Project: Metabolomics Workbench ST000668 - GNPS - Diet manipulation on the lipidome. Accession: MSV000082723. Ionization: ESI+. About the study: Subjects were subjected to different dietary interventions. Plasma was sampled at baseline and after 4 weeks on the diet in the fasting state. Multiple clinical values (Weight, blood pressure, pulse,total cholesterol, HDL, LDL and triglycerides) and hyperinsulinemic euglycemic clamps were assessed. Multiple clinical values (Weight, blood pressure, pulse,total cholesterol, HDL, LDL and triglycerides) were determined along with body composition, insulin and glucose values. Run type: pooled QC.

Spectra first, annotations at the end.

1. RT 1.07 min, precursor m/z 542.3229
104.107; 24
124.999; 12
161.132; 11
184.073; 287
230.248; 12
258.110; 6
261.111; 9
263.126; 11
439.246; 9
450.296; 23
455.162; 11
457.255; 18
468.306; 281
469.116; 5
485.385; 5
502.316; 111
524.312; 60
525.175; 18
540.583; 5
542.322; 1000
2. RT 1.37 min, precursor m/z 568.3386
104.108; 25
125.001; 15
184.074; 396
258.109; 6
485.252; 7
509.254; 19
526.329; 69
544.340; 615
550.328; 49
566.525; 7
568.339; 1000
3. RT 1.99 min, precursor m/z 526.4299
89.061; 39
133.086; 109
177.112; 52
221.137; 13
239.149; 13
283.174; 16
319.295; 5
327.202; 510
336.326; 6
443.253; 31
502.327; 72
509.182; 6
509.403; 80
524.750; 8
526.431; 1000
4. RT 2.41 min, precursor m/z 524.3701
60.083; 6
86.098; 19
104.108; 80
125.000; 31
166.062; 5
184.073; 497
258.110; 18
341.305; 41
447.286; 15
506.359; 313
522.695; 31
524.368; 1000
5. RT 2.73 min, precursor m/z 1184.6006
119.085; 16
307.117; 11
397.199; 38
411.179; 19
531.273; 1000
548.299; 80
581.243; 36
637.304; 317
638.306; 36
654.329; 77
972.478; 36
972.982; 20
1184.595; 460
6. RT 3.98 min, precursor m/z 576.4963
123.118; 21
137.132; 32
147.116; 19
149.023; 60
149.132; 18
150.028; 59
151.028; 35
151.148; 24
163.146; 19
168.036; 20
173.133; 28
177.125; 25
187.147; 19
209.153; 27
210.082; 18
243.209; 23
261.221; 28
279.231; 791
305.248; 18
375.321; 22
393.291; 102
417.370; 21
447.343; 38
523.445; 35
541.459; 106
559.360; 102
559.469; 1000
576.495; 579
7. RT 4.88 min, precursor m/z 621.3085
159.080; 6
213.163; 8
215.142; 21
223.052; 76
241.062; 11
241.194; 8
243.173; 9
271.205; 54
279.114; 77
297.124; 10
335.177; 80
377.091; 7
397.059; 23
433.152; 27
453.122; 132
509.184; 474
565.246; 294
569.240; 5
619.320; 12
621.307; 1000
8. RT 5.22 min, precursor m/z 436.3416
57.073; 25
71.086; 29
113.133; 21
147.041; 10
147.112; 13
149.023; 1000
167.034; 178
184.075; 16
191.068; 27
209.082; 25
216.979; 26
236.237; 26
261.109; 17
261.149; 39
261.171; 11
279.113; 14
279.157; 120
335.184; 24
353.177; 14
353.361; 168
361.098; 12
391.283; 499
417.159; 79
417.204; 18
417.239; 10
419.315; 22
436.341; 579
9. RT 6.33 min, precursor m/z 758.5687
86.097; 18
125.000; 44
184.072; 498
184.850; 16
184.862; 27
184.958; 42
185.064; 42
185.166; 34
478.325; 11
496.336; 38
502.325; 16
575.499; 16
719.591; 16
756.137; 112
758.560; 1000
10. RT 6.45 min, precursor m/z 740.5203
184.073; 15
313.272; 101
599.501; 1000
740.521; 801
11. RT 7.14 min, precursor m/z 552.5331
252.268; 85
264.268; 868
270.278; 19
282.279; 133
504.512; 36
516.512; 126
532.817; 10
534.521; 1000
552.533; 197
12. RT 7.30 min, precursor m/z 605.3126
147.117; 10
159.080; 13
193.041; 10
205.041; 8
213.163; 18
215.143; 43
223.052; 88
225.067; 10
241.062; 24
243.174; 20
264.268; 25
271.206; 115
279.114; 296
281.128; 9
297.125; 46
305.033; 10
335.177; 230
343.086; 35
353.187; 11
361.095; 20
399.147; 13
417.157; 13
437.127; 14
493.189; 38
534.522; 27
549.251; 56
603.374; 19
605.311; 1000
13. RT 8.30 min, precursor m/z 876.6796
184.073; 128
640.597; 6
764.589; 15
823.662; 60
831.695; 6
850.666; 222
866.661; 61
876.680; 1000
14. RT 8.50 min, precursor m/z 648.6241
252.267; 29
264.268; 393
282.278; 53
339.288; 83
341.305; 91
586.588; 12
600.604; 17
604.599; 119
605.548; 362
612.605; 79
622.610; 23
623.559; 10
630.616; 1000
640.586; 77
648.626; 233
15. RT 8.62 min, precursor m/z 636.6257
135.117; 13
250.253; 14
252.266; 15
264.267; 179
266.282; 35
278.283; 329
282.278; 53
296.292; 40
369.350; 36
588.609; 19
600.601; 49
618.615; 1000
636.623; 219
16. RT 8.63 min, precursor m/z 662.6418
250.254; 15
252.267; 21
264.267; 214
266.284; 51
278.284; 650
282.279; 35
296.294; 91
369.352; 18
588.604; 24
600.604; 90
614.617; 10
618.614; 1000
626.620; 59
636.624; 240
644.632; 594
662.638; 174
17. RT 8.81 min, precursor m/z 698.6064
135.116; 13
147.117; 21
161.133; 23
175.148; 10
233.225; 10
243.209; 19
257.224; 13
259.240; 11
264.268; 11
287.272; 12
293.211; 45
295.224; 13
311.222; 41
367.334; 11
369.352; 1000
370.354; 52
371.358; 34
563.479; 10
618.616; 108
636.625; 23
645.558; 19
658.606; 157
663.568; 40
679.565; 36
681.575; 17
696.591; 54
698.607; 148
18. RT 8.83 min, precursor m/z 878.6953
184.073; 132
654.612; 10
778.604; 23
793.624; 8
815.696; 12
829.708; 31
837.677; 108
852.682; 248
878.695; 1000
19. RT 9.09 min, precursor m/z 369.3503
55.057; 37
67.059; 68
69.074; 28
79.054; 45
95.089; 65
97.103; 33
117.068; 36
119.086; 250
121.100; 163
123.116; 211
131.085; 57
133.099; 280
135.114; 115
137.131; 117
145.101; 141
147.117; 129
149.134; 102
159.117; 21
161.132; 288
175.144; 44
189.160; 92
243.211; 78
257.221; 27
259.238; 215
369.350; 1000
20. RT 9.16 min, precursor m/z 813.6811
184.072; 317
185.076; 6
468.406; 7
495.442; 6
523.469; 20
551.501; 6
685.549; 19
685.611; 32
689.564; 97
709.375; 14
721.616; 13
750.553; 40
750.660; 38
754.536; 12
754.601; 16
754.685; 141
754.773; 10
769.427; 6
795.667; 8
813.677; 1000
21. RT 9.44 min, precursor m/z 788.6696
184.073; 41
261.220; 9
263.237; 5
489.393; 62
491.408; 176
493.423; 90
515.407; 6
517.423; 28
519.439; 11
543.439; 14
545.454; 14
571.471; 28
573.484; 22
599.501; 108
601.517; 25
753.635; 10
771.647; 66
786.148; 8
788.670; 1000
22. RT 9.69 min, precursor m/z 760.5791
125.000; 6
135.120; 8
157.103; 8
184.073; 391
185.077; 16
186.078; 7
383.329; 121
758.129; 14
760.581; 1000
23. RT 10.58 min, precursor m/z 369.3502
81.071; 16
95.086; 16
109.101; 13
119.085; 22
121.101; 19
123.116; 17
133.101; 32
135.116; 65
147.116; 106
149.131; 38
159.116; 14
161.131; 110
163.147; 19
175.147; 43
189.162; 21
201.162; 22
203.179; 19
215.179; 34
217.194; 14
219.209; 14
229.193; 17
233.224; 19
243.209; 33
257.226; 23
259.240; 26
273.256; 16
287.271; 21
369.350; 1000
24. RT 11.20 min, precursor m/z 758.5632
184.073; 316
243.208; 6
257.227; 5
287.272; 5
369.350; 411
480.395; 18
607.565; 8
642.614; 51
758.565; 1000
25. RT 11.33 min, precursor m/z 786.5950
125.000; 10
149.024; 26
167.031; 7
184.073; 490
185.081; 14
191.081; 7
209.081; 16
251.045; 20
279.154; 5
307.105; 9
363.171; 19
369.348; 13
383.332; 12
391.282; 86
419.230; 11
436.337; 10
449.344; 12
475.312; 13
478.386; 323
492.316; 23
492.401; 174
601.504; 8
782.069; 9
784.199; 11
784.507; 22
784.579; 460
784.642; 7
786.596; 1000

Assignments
1 (542.3229): Fragments are those of a lysophosphatidylcholine. Mass fits LPC 20:5, C28H48NO7P, as [M+H]+.
Assigned peaks: m/z 542.322 C28H49NO7P+ (precursor); m/z 524.312 C28H47NO6P+; m/z 450.296 C22H45NO6P+; m/z 230.248 C14H32NO+; m/z 184.073 C5H15NO4P+; m/z 124.999 C2H6O4P+; m/z 104.107 C5H14NO+
2 (568.3386): Level 3: LPC 22:6 | C30H50NO7P | [M+H]+.
Assigned peaks: m/z 568.339 C30H51NO7P+ (precursor); m/z 550.328 C30H49NO6P+; m/z 526.329 C28H49NO6P+; m/z 184.074 C5H15NO4P+; m/z 104.108 C5H14NO+
3 (526.4299): Ion C27H60NO8+, likely [M+NH4]+ of C27H56O8; structure open. Class: Organooxygen compounds.
Assigned peaks: m/z 526.431 C27H60NO8+ (precursor); m/z 509.403 C27H57O8+; m/z 327.202 C14H31O8+
4 (524.3701): Fragments are those of a lysophosphatidylcholine. Mass fits LPC 18:0, C26H54NO7P, as [M+H]+. Branching and the place of the chain on the backbone are not determined.
Assigned peaks: m/z 524.368 C26H55NO7P+ (precursor); m/z 506.359 C26H53NO6P+; m/z 341.305 C21H41O3+; m/z 184.073 C5H15NO4P+; m/z 125.000 C2H6O4P+; m/z 104.108 C5H14NO+
5 (1184.6006): No annotation.
6 (576.4963): Composition C36H66NO4+; not identified further.
Assigned peaks: m/z 576.495 C36H66NO4+ (precursor); m/z 559.469 C36H63O4+; m/z 541.459 C36H61O3+; m/z 279.231 C18H31O2+; m/z 149.023 C8H5O3+
7 (621.3085): Ion C33H51O7P2+, likely [M+H]+ of C33H50O7P2; structure open. Class: Benzene and substituted derivatives.
Ranked candidates for C33H50O7P2 [M+H]+: CC(C)(C)c1ccc(OP2OCC3(CO2)COP(=O)(Oc2ccc(C(C)(C)C)cc2C(C)(C)C)OC3)c(C(C)(C)C)c1, p=30%; CC(C)(C)c1ccc(OP2(=O)OCC3(CO2)COP(=O)(c2ccc(C(C)(C)C)cc2C(C)(C)C)OC3)c(C(C)(C)C)c1 (in silico), p=4%; something else, p=66%
Assigned peaks: m/z 621.307 C33H51O7P2+ (precursor); m/z 565.246 C29H43O7P2+; m/z 509.184 C25H35O7P2+; m/z 453.122 C21H27O7P2+; m/z 433.152 C19H31O7P2+; m/z 397.059 C17H19O7P2+; m/z 271.205 C19H27O+; m/z 223.052 C11H12O3P+; m/z 215.142 C15H19O+
8 (436.3416): Ion C26H46NO4+, likely [M+NH4]+ of C26H42O4; structure open. Class: Benzene and substituted derivatives.
Assigned peaks: m/z 436.341 C26H46NO4+ (precursor); m/z 391.283 C24H39O4+; m/z 279.157 C16H23O4+; m/z 167.034 C8H7O4+; m/z 149.023 C8H5O3+
9 (758.5687): phosphatidylcholine; PC 34:2; C42H80NO8P; [M+H]+.
Assigned peaks: m/z 758.560 C42H81NO8P+ (precursor); m/z 496.336 C24H51NO7P+; m/z 184.072 C5H15NO4P+; m/z 125.000 C2H6O4P+
10 (740.5203): Composition C41H75NO8P+; not identified further. Class: Glycerophospholipids.
Assigned peaks: m/z 740.521 C41H75NO8P+ (precursor); m/z 599.501 C39H67O4+; m/z 313.272 C19H37O3+
11 (552.5331): Cer 18:1;O2/17:0, C35H69NO3, [M+H]+; ceramide by its class-specific fragments.
Assigned peaks: m/z 552.533 C35H70NO3+ (precursor); m/z 534.521 C35H68NO2+; m/z 516.512 C35H66NO+; m/z 282.279 C18H36NO+; m/z 264.268 C18H34N+; m/z 252.268 C17H34N+
12 (605.3126): C33H50O6P2, [M+H]+: Bis (2,4-di-tert-butylphenyl) pentaerythritol diphosphite or an isomer (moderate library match). CC(C)(C)c1ccc(OP2OCC3(CO2)COP(Oc2ccc(C(C)(C)C)cc2C(C)(C)C)OC3)c(C(C)(C)C)c1.
Assigned peaks: m/z 605.311 C33H51O6P2+ (precursor); m/z 271.206 C19H27O+; m/z 243.174 C17H23O+; m/z 223.052 C11H12O3P+; m/z 215.143 C15H19O+; m/z 213.163 C16H21+; m/z 159.080 C11H11O+
13 (876.6796): Lipid: PC O-44:6 (C52H94NO7P, [M+H]+).
Assigned peaks: m/z 876.680 C52H95NO7P+ (precursor); m/z 850.666 C50H93NO7P+; m/z 823.662 C49H92O7P+; m/z 764.589 C45H83NO6P+; m/z 184.073 C5H15NO4P+
14 (648.6241): Lipid: Cer 18:1;O2/24:1 (C42H81NO3, [M+H]+).
Assigned peaks: m/z 648.626 C42H82NO3+ (precursor); m/z 630.616 C42H80NO2+; m/z 612.605 C42H78NO+; m/z 604.599 C40H78NO2+; m/z 341.305 C21H41O3+; m/z 339.288 C21H39O3+; m/z 282.278 C18H36NO+; m/z 264.268 C18H34N+
15 (636.6257): Composition C41H82NO3+; not identified further. Class: Sphingolipids.
Assigned peaks: m/z 636.623 C41H82NO3+ (precursor); m/z 618.615 C41H80NO2+; m/z 282.278 C18H36NO+; m/z 278.283 C19H36N+; m/z 264.267 C18H34N+
16 (662.6418): Best ion formula, uncertain: C43H84NO3+.
Assigned peaks: m/z 662.638 C43H84NO3+ (precursor); m/z 644.632 C43H82NO2+; m/z 636.624 C41H82NO3+; m/z 626.620 C43H80NO+; m/z 618.614 C41H80NO2+; m/z 600.604 C41H78NO+; m/z 296.294 C19H38NO+; m/z 278.284 C19H36N+; m/z 266.284 C18H36N+; m/z 264.267 C18H34N+
17 (698.6064): Ion C45H80NO4+, likely [M+NH4]+ of C45H76O4; structure open. Class: Steroids and steroid derivatives.
Assigned peaks: m/z 698.607 C45H80NO4+ (precursor); m/z 369.352 C27H45+; m/z 311.222 C18H31O4+; m/z 293.211 C18H29O3+
18 (878.6953): ether phosphatidylcholine; PC O-44:5; C52H96NO7P; [M+H]+. Only the total of carbons and double bonds is known.
Assigned peaks: m/z 878.695 C52H97NO7P+ (precursor); m/z 852.682 C50H95NO7P+; m/z 837.677 C50H94O7P+; m/z 184.073 C5H15NO4P+
19 (369.3503): Composition C27H45+; not identified further.
Assigned peaks: m/z 369.350 C27H45+ (precursor); m/z 243.211 C18H27+; m/z 161.132 C12H17+; m/z 159.117 C12H15+; m/z 147.117 C11H15+; m/z 145.101 C11H13+; m/z 137.131 C10H17+; m/z 131.085 C10H11+; m/z 123.116 C9H15+; m/z 121.100 C9H13+; m/z 119.086 C9H11+; m/z 79.054 C6H7+
20 (813.6811): Level 3: SM 42:2;O2 | C47H93N2O6P | [M+H]+. Sum composition; the individual chains are not resolved.
Assigned peaks: m/z 813.677 C47H94N2O6P+ (precursor); m/z 721.616 C40H86N2O6P+; m/z 685.549 C40H78O6P+; m/z 184.072 C5H15NO4P+
21 (788.6696): Level 3: TG 46:4 | C49H86O6 | [M+NH4]+. Only the total of carbons and double bonds is known.
Assigned peaks: m/z 788.670 C49H90NO6+ (precursor); m/z 771.647 C49H87O6+; m/z 753.635 C49H85O5+; m/z 601.517 C39H69O4+; m/z 599.501 C39H67O4+; m/z 573.484 C37H65O4+; m/z 571.471 C37H63O4+; m/z 545.454 C35H61O4+; m/z 543.439 C35H59O4+; m/z 519.439 C33H59O4+; m/z 517.423 C33H57O4+; m/z 493.423 C31H57O4+; m/z 491.408 C31H55O4+; m/z 489.393 C31H53O4+; m/z 261.220 C18H29O+
22 (760.5791): PC 34:1, C42H82NO8P, [M+H]+; phosphatidylcholine by its class-specific fragments. Sum composition; the individual chains are not resolved.
Assigned peaks: m/z 760.581 C42H83NO8P+ (precursor); m/z 383.329 C27H43O+; m/z 184.073 C5H15NO4P+
23 (369.3502): Composition C27H45+; not identified further. Class: Steroids and steroid derivatives.
Assigned peaks: m/z 369.350 C27H45+ (precursor); m/z 287.271 C21H35+; m/z 273.256 C20H33+; m/z 259.240 C19H31+; m/z 257.226 C19H29+; m/z 243.209 C18H27+; m/z 233.224 C17H29+; m/z 229.193 C17H25+; m/z 219.209 C16H27+; m/z 217.194 C16H25+; m/z 215.179 C16H23+; m/z 203.179 C15H23+; m/z 201.162 C15H21+; m/z 189.162 C14H21+; m/z 175.147 C13H19+; m/z 163.147 C12H19+; m/z 161.131 C12H17+; m/z 159.116 C12H15+; m/z 147.116 C11H15+; m/z 135.116 C10H15+; m/z 133.101 C10H13+; m/z 123.116 C9H15+; m/z 121.101 C9H13+; m/z 119.085 C9H11+; m/z 109.101 C8H13+; m/z 95.086 C7H11+; m/z 81.071 C6H9+
24 (758.5632): [M+H]+ of PC 34:2, C42H80NO8P (rule-based lipid annotation). Only the total of carbons and double bonds is known.
Assigned peaks: m/z 758.565 C42H81NO8P+ (precursor); m/z 369.350 C27H45+; m/z 184.073 C5H15NO4P+
25 (786.5950): PC 36:2, C44H84NO8P, [M+H]+; phosphatidylcholine by its class-specific fragments. Only the total of carbons and double bonds is known.
Assigned peaks: m/z 786.596 C44H85NO8P+ (precursor); m/z 391.282 C24H39O4+; m/z 251.045 C12H12O4P+; m/z 184.073 C5H15NO4P+; m/z 149.024 C8H5O3+
